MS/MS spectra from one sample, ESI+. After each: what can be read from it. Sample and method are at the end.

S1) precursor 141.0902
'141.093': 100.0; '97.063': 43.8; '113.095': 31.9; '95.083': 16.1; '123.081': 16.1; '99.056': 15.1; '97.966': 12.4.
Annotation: Ion formula C8H13O2+; adduct and structure open. tR 1.7 min.
Peaks: 97.063 = C6H9O+ (loss of C2H4O) | 113.095 = C7H13O+ (loss of CO) | 123.081 = C8H11O+ (loss of H2O) | 141.093 = C8H13O2+ (precursor)

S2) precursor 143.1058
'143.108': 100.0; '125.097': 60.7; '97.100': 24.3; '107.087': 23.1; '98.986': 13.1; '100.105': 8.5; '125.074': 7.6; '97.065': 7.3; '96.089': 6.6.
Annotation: Ion C8H15O2+, likely [M+H]+ of C8H14O2; structure open. tR 1.6 min.
Peaks: 97.065 = C6H9O+ (loss of C2H6O) | 97.100 = C7H13+ (loss of CH2O2) | 107.087 = C8H11+ (loss of 2 H2O) | 125.097 = C8H13O+ (loss of H2O) | 143.108 = C8H15O2+ (precursor)
Structure candidates for C8H14O2 [M+H]+, most likely first: CCCC1CCCC(=O)O1: 23% | gamma-Octanolactone, CCCCC1CCC(=O)O1: 6% | none of these: 71%

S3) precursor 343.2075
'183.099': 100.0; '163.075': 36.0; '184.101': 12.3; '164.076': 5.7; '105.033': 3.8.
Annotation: Ion formula C16H32NaO6+; adduct and structure open. tR 1.4 min.
Peaks: 183.099 = C8H16NaO3+

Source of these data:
Source: Homo sapiens
Acquired on: maXis
Extract: 80% methanol
Method: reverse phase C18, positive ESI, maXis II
Material: skin swab
Clinical group: deceased
Treatment: decomposition of donor body outdoors
Data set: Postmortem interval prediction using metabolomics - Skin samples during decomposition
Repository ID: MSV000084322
